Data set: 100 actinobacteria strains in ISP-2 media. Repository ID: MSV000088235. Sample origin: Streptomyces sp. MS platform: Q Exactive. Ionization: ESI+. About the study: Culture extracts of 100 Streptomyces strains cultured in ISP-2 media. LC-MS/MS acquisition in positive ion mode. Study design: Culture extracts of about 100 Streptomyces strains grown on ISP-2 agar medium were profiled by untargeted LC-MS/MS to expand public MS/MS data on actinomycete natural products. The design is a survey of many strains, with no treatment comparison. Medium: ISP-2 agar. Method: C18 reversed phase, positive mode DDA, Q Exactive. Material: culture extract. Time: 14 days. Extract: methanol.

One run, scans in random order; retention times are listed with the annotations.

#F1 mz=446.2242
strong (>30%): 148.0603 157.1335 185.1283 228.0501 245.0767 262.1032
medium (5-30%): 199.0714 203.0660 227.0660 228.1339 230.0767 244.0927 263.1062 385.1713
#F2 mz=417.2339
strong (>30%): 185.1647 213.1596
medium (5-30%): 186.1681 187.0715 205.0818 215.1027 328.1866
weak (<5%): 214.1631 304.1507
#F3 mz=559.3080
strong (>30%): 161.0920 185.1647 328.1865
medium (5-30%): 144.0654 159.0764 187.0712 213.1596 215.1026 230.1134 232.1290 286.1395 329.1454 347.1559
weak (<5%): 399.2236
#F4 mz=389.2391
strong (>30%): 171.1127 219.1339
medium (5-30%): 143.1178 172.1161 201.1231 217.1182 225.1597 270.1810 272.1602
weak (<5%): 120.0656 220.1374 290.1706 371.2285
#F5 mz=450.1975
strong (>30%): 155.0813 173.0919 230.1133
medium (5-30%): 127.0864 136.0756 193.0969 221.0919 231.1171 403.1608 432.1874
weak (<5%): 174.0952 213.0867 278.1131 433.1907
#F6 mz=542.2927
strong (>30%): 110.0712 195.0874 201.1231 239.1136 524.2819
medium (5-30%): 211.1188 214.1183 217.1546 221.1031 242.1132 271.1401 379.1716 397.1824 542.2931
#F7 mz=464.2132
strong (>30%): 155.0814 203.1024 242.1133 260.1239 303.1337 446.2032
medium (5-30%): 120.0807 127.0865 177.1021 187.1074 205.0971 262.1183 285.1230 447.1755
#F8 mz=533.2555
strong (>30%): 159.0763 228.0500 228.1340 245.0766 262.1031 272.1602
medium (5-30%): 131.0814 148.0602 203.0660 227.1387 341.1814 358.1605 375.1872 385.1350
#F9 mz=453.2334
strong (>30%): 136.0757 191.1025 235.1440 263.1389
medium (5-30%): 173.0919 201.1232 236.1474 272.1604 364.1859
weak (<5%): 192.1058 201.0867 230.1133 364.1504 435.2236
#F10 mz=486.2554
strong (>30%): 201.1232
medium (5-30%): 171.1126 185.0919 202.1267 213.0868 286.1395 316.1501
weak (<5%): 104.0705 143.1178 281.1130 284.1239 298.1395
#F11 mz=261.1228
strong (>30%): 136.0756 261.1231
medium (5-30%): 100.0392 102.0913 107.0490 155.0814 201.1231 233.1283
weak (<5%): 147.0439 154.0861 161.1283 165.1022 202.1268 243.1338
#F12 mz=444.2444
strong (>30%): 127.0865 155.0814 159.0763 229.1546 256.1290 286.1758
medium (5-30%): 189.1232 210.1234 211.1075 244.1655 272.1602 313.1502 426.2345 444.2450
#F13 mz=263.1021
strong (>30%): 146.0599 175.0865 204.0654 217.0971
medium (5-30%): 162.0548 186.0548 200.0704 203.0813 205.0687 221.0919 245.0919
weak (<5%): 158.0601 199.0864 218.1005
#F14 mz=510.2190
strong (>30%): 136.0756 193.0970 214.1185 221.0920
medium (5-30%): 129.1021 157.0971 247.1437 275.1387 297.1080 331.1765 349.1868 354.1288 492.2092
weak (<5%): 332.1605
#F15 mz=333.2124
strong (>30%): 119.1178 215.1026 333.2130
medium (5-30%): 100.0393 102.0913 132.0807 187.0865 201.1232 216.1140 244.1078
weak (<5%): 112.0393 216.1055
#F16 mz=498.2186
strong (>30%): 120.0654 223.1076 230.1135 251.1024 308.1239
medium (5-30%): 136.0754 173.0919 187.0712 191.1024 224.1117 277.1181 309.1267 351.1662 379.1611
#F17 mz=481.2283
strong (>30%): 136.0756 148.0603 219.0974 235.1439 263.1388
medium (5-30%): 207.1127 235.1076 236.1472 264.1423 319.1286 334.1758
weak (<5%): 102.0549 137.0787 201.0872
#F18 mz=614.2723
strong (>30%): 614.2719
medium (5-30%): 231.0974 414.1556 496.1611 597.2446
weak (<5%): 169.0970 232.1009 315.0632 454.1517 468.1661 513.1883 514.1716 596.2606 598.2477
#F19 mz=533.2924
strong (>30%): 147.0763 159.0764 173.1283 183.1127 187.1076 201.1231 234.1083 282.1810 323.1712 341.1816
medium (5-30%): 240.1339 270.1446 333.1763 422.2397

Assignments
F1 (446.2242): Ion C18H32N5O8+, likely [M+H]+ of C18H31N5O8; structure open. Class: Polypeptides. Retention time: 1.0 min.
Peak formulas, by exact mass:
385.1713 C16H25N4O7+ (loss of C2H7NO)
262.1032 C9H16N3O6+
245.0767 C9H13N2O6+
244.0927 C9H14N3O5+
230.0767 C8H12N3O5+
228.1339 C10H18N3O3+
228.0501 C9H10NO6+
227.0660 C9H11N2O5+
203.0660 C7H11N2O5+
199.0714 C8H11N2O4+
185.1283 C9H17N2O2+
157.1335 C8H17N2O+
148.0603 C5H10NO4+
F2 (417.2339): Ion C18H33N4O7+, likely [M+H]+ of C18H32N4O7; structure open. Class: Polypeptides. Retention time: 0.8 min.
Candidates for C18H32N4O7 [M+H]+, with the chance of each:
CCC(C)C(N)C(=O)NC(C(=O)NC(CC(=O)O)C(=O)NC(C)C(=O)O)C(C)C (in silico) 12%
CC(C)CC(N)C(=O)NC(C(=O)NC(CC(=O)O)C(=O)NC(C)C(=O)O)C(C)C (in silico) 6%
other 82%
Peak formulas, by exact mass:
328.1866 C15H26N3O5+ (loss of C3H7NO2)
215.1027 C9H15N2O4+
213.1596 C11H21N2O2+
205.0818 C7H13N2O5+
187.0715 C7H11N2O4+
185.1647 C10H21N2O+
F3 (559.3080): Ion C24H43N6O9+, likely [M+H]+ of C24H42N6O9; structure open. Retention time: 1.4 min.
Peak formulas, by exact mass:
399.2236 C18H31N4O6+
347.1559 C13H23N4O7+
329.1454 C13H21N4O6+
328.1865 C15H26N3O5+
286.1395 C12H20N3O5+
232.1290 C9H18N3O4+
230.1134 C9H16N3O4+
215.1026 C9H15N2O4+
213.1596 C11H21N2O2+
187.0712 C7H11N2O4+
185.1647 C10H21N2O+
161.0920 C6H13N2O3+
159.0764 C6H11N2O3+
144.0654 C6H10NO3+
F4 (389.2391): Ion C17H33N4O6+, likely [M+H]+ of C17H32N4O6; structure open. Retention time: 0.6 min.
Peak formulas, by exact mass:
272.1602 C12H22N3O4+
270.1810 C13H24N3O3+
225.1597 C12H21N2O2+
219.1339 C9H19N2O4+
217.1182 C9H17N2O4+
201.1231 C9H17N2O3+
171.1127 C8H15N2O2+
143.1178 C7H15N2O+
120.0656 C4H10NO3+
F5 (450.1975): Ion C20H28N5O7+, likely [M+H]+ of C20H27N5O7; structure open. Class: Polypeptides. Retention time: 0.9 min.
Candidates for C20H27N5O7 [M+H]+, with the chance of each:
NCC(=O)NC(Cc1ccc(O)cc1)C(=O)NCC(=O)N1CCCC1C(=O)NCC(=O)O (in silico) 14%
other 86%
Peak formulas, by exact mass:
432.1874 C20H26N5O6+ (loss of H2O)
403.1608 C19H23N4O6+ (loss of CH5NO)
278.1131 C13H16N3O4+
230.1133 C9H16N3O4+
221.0919 C11H13N2O3+
193.0969 C10H13N2O2+
173.0919 C7H13N2O3+
155.0813 C7H11N2O2+
136.0756 C8H10NO+
127.0864 C6H11N2O+
F6 (542.2927): Ion C23H40N7O8+, likely [M+H]+ of C23H39N7O8; structure open. Class: Polypeptides. Retention time: 1.7 min.
Peak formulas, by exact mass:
542.2931 C23H40N7O8+ (precursor)
524.2819 C23H38N7O7+ (loss of H2O)
397.1824 C16H25N6O6+
379.1716 C16H23N6O5+
271.1401 C11H19N4O4+
242.1132 C10H16N3O4+
239.1136 C10H15N4O3+
221.1031 C10H13N4O2+
217.1546 C10H21N2O3+
214.1183 C9H16N3O3+
211.1188 C9H15N4O2+
201.1231 C9H17N2O3+
195.0874 C8H11N4O2+
110.0712 C5H8N3+
F7 (464.2132): Ion C21H30N5O7+, likely [M+H]+ of C21H29N5O7; structure open. Class: Polypeptides. Retention time: 1.7 min.
Candidates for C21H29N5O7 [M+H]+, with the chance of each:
NCC(=O)NC(Cc1ccccc1)C(=O)NCC(=O)N1CCCC1C(=O)NC(CO)C(=O)O (in silico) 24%
other 76%
Peak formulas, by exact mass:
446.2032 C21H28N5O6+ (loss of H2O)
303.1337 C16H19N2O4+
285.1230 C16H17N2O3+
262.1183 C13H16N3O3+
260.1239 C10H18N3O5+
242.1133 C10H16N3O4+
205.0971 C11H13N2O2+
203.1024 C8H15N2O4+
187.1074 C8H15N2O3+
177.1021 C10H13N2O+
155.0814 C7H11N2O2+
127.0865 C6H11N2O+
120.0807 C8H10N+
F8 (533.2555): Ion C21H37N6O10+, likely [M+H]+ of C21H36N6O10; structure open. Retention time: 1.4 min.
Peak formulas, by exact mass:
385.1350 C15H21N4O8+
375.1872 C15H27N4O7+
358.1605 C15H24N3O7+
272.1602 C12H22N3O4+
262.1031 C9H16N3O6+
245.0766 C9H13N2O6+
228.1340 C10H18N3O3+
228.0500 C9H10NO6+
227.1387 C11H19N2O3+
203.0660 C7H11N2O5+
159.0763 C6H11N2O3+
148.0602 C5H10NO4+
131.0814 C5H11N2O2+
F9 (453.2334): Ion C21H33N4O7+, likely [M+H]+ of C21H32N4O7; structure open. Retention time: 0.9 min.
Peak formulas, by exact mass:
435.2236 C21H31N4O6+ (loss of H2O)
364.1859 C18H26N3O5+ (loss of C3H7NO2)
364.1504 C17H22N3O6+ (loss of C4H11NO)
272.1604 C12H22N3O4+
263.1389 C14H19N2O3+
235.1440 C13H19N2O2+
201.1232 C9H17N2O3+
191.1025 C7H15N2O4+
173.0919 C7H13N2O3+
136.0757 C8H10NO+
F10 (486.2554): Ion C21H36N5O8+, likely [M+H]+ of C21H35N5O8; structure open. Retention time: 1.4 min.
Peak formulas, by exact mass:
316.1501 C13H22N3O6+
286.1395 C12H20N3O5+
213.0868 C9H13N2O4+
201.1232 C9H17N2O3+
185.0919 C8H13N2O3+
171.1126 C8H15N2O2+
F11 (261.1228): cyclo(tyrosyl-prolyl), O=C1NC(Cc2ccc(O)cc2)C(=O)N2CCCC12 or a close isomer (C14H16N2O3, [M+H]+). Class: Carboxylic acids and derivatives. Retention time: 1.5 min.
Candidates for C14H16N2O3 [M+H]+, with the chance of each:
cyclo(tyrosyl-prolyl), O=C1NC(Cc2ccc(O)cc2)C(=O)N2CCCC12 50%
other 50%
Peak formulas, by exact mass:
261.1231 C14H17N2O3+ (precursor)
233.1283 C13H17N2O2+ (loss of CO)
165.1022 C9H13N2O+ (loss of C5H4O2)
155.0814 C7H11N2O2+
154.0861 C8H12NO2+
147.0439 C9H7O2+
136.0756 C8H10NO+
107.0490 C7H7O+
102.0913 C5H12NO+
100.0392 C4H6NO2+
F12 (444.2444): Ion C19H34N5O7+, likely [M+H]+ of C19H33N5O7; structure open. Class: Polypeptides. Retention time: 1.8 min.
Candidates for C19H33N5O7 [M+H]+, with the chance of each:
CC(C)CC(NC(=O)CNC(=O)C(NC(=O)C1CCCN1C(=O)CN)C(C)O)C(=O)O (in silico) 8%
CCC(C)C(NC(=O)CNC(=O)C(NC(=O)C1CCCN1C(=O)CN)C(C)O)C(=O)O (in silico) 4%
other 88%
Peak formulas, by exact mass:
444.2450 C19H34N5O7+ (precursor)
426.2345 C19H32N5O6+ (loss of H2O)
313.1502 C13H21N4O5+
286.1758 C13H24N3O4+
272.1602 C12H22N3O4+
256.1290 C11H18N3O4+
244.1655 C11H22N3O3+
229.1546 C11H21N2O3+
211.1075 C10H15N2O3+
210.1234 C10H16N3O2+
189.1232 C8H17N2O3+
159.0763 C6H11N2O3+
155.0814 C7H11N2O2+
127.0865 C6H11N2O+
F13 (263.1021): Ion C13H15N2O4+, likely [M+H]+ of C13H14N2O4; structure open. Class: Carboxylic acids and derivatives. Retention time: 1.5 min.
Peak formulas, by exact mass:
245.0919 C13H13N2O3+ (loss of H2O)
221.0919 C11H13N2O3+ (loss of C2H2O)
217.0971 C12H13N2O2+ (loss of CH2O2)
204.0654 C11H10NO3+ (loss of C2H5NO)
203.0813 C11H11N2O2+ (loss of C2H4O2)
200.0704 C12H10NO2+ (loss of CH5NO2)
186.0548 C11H8NO2+ (loss of C2H7NO2)
175.0865 C10H11N2O+ (loss of C3H4O3)
162.0548 C9H8NO2+
146.0599 C9H8NO+
F14 (510.2190): Ion C22H32N5O9+, likely [M+H]+ of C22H31N5O9; structure open. Class: Polypeptides. Retention time: 1.1 min.
Candidates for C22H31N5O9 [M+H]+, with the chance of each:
CC(C)C(NC(=O)CN)C(=O)NCC(=O)NC(Cc1ccc(O)cc1)C(=O)NC(CC(=O)O)C(=O)O (in silico) 11%
other 89%
Peak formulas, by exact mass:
492.2092 C22H30N5O8+ (loss of H2O)
354.1288 C15H20N3O7+
332.1605 C17H22N3O4+
331.1765 C17H23N4O3+
297.1080 C13H17N2O6+
275.1387 C15H19N2O3+
247.1437 C14H19N2O2+
221.0920 C11H13N2O3+
214.1185 C9H16N3O3+
193.0970 C10H13N2O2+
157.0971 C7H13N2O2+
136.0756 C8H10NO+
129.1021 C6H13N2O+
F15 (333.2124): Ion C14H29N4O5+, likely [M+H]+ of C14H28N4O5; structure open. Retention time: 1.7 min.
Candidates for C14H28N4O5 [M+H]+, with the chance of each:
NCCCCCN(O)C(=O)CCC(=O)NCCCCC[N+](=O)[O-] (in silico) 18%
other 82%
Peak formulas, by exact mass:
333.2130 C14H29N4O5+ (precursor)
215.1026 C9H15N2O4+
201.1232 C9H17N2O3+
187.0865 C11H11N2O+
132.0807 C9H10N+
119.1178 C5H15N2O+
102.0913 C5H12NO+
100.0393 C4H6NO2+
F16 (498.2186): Ion C21H32N5O9+, likely [M+H]+ of C21H31N5O9; structure open. Class: Polypeptides. Retention time: 0.6 min.
Peak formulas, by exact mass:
379.1611 C17H23N4O6+
308.1239 C14H18N3O5+
277.1181 C14H17N2O4+
251.1024 C12H15N2O4+
230.1135 C9H16N3O4+
223.1076 C11H15N2O3+
191.1024 C7H15N2O4+
187.0712 C7H11N2O4+
173.0919 C7H13N2O3+
136.0754 C8H10NO+
120.0654 C4H10NO3+
F17 (481.2283): Ion C22H33N4O8+, likely [M+H]+ of C22H32N4O8; structure open. Class: Polypeptides. Retention time: 1.6 min.
Candidates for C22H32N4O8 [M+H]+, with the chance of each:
CC(NC(=O)C(Cc1ccc(O)cc1)NC(=O)C(N)C(C)C)C(=O)NC(CCC(=O)O)C(=O)O (in silico) 20%
other 80%
Peak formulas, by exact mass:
334.1758 C17H24N3O4+
319.1286 C16H19N2O5+
263.1388 C14H19N2O3+
235.1439 C13H19N2O2+
235.1076 C12H15N2O3+
219.0974 C8H15N2O5+
207.1127 C11H15N2O2+
148.0603 C5H10NO4+
136.0756 C8H10NO+
102.0549 C4H8NO2+
F18 (614.2723): C29H37FN7O7+ fits the precursor and fragments; [M+H]+ of C29H36FN7O7. Structure not assigned. Retention time: 1.5 min.
Peak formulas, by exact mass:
614.2719 C29H37FN7O7+ (precursor)
597.2446 C29H34FN6O7+ (loss of NH3)
596.2606 C29H35FN7O6+ (loss of H2O)
514.1716 C24H25FN5O7+
513.1883 C24H26FN6O6+
496.1611 C24H23FN5O6+
454.1517 C22H21FN5O5+
231.0974 C9H15N2O5+
169.0970 C8H13N2O2+
F19 (533.2924): Ion C22H41N6O9+, likely [M+H]+ of C22H40N6O9; structure open. Retention time: 1.0 min.
Peak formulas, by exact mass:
333.1763 C13H25N4O6+
282.1810 C14H24N3O3+
270.1446 C12H20N3O4+
240.1339 C11H18N3O3+
234.1083 C8H16N3O5+
201.1231 C9H17N2O3+
187.1076 C8H15N2O3+
183.1127 C9H15N2O2+
173.1283 C8H17N2O2+
159.0764 C6H11N2O3+
147.0763 C5H11N2O3+
